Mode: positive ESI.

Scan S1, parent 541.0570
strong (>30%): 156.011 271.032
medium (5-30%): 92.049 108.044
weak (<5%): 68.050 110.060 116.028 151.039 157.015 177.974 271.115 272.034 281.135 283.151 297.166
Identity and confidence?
Not annotated. Retention 130 s.

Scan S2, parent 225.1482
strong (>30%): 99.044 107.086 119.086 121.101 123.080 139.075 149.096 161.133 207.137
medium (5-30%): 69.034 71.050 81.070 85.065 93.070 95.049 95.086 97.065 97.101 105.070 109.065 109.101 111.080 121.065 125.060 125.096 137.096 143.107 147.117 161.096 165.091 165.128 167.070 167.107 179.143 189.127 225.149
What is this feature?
Ion formula C13H21O3+; adduct and structure open. Retention 125 s.

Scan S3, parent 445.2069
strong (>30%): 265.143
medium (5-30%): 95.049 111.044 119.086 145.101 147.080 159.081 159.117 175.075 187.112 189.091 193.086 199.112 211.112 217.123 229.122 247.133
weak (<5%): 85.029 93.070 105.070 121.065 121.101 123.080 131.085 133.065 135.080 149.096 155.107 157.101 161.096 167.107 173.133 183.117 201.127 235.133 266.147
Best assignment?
C21H32O10, [M+H]+, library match (level 2). SMILES CC(C=CC1(O)C2(C)COC1(C)CC(OC1OC(CO)C(O)C(O)C1O)C2)=CC(=O)O Isomers are not excluded. Retention 125 s.

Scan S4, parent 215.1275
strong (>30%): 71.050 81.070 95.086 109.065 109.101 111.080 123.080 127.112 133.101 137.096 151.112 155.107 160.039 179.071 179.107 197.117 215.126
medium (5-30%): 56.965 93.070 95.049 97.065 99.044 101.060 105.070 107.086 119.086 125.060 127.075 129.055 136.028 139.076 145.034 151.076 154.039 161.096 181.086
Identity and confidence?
No confident match or formula. Retention 120 s.

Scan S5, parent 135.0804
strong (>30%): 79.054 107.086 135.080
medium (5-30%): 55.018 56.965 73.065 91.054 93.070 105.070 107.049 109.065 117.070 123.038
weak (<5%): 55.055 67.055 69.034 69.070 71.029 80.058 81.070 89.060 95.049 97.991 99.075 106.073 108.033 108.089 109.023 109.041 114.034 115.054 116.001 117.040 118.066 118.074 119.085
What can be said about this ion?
Ion formula C9H11O+; adduct and structure open. Retention 124 s.

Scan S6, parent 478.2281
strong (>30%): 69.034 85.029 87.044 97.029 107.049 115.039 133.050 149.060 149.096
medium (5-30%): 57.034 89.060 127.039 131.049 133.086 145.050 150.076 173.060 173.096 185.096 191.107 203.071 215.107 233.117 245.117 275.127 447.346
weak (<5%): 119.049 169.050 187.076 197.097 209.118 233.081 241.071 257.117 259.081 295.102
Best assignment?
C21H32O11, [M+NH4]+, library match (level 2). SMILES CC(CCc1ccc(O)cc1)OC1OC(COC2OCC(O)(CO)C2O)C(O)C(O)C1O Regioisomers cannot be ruled out by MS2. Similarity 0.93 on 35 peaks. Retention 131 s.

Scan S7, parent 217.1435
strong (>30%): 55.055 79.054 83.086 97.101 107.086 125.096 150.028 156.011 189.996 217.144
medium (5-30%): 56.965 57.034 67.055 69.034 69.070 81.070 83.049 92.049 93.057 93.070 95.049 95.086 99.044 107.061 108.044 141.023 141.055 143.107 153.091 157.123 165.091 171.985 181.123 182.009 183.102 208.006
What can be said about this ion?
Ion formula C11H21O4+; adduct and structure open. Retention 129 s.
Possible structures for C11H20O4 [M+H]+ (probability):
- Dimethyl azelate, COC(=O)CCCCCCCC(=O)OC: 0.30
- azelaic acid monoethyl ester, CCOC(=O)CCCCCCCC(=O)O: 0.14
- dimethyl 4-methyloctanedioate, COC(=O)CCCC(C)CCC(=O)OC: 0.06
- none of these: 0.50

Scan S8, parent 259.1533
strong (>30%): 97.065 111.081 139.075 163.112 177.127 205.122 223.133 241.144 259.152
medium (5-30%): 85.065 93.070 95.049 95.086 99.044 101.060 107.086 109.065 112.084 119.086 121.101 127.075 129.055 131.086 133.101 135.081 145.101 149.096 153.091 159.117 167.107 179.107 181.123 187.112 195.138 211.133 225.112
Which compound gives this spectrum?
Not annotated. Retention 124 s.

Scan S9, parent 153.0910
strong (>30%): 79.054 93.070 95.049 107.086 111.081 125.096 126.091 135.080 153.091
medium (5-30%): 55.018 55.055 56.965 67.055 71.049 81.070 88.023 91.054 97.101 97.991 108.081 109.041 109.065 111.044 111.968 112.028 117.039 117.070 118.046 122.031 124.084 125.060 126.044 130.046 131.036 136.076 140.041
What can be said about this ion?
Ion formula C9H13O2+; adduct and structure open. Retention 121 s.

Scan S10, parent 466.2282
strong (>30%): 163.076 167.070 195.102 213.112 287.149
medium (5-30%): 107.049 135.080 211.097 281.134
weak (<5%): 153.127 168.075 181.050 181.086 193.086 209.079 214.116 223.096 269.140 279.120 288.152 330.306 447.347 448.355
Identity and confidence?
Ion C20H36NO11+, likely [M+NH4]+ of C20H32O11; structure open. Retention 122 s.
Possible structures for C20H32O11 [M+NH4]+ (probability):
- COc1cc(CCCO)cc(OC)c1OC(CO)COC1OC(CO)C(O)C(O)C1O (in silico): 0.14
- COc1cc(OC(CO)COC2OC(CO)C(O)C(O)C2O)c(OC)cc1CCCO: 0.06
- none of these: 0.80

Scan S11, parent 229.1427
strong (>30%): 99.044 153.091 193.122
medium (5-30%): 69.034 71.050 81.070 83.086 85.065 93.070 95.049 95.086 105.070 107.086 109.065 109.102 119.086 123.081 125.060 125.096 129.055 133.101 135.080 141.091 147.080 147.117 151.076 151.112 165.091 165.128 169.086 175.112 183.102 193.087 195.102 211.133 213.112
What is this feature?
Ion C12H21O4+, likely [M+H]+ of C12H20O4; structure open. Retention 126 s.

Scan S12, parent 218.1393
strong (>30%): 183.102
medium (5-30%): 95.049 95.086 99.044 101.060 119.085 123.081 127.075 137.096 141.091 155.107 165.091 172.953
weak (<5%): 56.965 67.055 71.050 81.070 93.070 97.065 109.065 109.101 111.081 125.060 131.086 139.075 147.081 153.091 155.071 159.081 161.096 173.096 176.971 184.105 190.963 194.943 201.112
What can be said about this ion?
Ion C10H20NO4+, likely [M+NH4]+ of C10H16O4; structure open. Retention 120 s.
Possible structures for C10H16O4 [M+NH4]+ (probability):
- 6,9-dioxo-decanoic acid, CC(=O)CCC(=O)CCCCC(=O)O: 0.17
- none of these: 0.83

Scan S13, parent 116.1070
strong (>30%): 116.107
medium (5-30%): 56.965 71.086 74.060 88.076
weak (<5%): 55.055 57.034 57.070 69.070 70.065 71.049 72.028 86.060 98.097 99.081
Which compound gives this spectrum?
Ion formula C6H14NO+; adduct and structure open. Class: Fatty Acyls. Retention 125 s.

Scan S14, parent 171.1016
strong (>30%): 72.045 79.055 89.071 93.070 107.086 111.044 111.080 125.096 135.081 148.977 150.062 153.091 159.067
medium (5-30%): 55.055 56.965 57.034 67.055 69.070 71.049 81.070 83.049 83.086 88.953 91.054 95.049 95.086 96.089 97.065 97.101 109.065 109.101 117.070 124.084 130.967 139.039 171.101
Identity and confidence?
Ion C9H15O3+, likely [M+H]+ of C9H14O3; structure open. Retention 121 s.

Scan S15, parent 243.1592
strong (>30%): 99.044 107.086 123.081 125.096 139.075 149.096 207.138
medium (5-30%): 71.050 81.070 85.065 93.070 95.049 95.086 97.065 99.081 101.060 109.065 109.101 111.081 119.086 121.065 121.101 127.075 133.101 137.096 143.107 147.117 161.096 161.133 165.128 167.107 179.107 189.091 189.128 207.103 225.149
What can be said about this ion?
Ion C13H23O4+, likely [M+H]+ of C13H22O4; structure open. Retention 127 s.

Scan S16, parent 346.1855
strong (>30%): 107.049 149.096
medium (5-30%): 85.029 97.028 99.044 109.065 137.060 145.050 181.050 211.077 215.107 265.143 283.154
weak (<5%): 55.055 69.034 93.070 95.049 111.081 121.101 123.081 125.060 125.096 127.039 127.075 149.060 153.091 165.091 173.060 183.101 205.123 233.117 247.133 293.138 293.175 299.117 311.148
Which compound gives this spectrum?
Ion C16H28NO7+, likely [M+NH4]+ of C16H24O7; structure open. Retention 129 s.
Possible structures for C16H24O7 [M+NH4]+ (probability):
- Rhododendrin, CC(CCc1ccc(O)cc1)OC1OC(CO)C(O)C(O)C1O: 0.42
- CC(O)CCc1ccc(OC2OC(CO)C(O)C(O)C2O)cc1: 0.19
- CC(CCc1ccc(O)cc1)OC1C(O)C(O)OC(CO)C1O: 0.03
- none of these: 0.36

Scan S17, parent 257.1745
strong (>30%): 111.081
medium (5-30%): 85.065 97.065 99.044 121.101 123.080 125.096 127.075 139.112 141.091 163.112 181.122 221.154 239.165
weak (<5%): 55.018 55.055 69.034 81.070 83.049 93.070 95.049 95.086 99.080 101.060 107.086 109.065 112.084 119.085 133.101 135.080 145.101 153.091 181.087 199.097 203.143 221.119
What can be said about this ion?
Ion formula C14H25O4+; adduct and structure open. Retention 127 s.

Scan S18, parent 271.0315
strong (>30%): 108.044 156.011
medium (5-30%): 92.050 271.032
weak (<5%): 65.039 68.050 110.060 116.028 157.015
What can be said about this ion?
C9H10N4O2S2, seen as [M+H]+. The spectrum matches sulfamethizole, Cc1nnc(NS(=O)(=O)c2ccc(N)cc2)s1 (MSI level 2). Isomers are not excluded. (Benzenoids / Benzene and substituted derivatives). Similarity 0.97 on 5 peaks. Retention 125 s.

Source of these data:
Species: Homo sapiens
Mass spectrometer: Q Exactive
Sample metadata: clinical group: healthy; material: arm skin; method: C18 positive ESI, Q Exactive; extract: ethanol-water (9:1)
Data set: Amerindians UrbanizationGradient
Tags: feces, urine, skin, urban
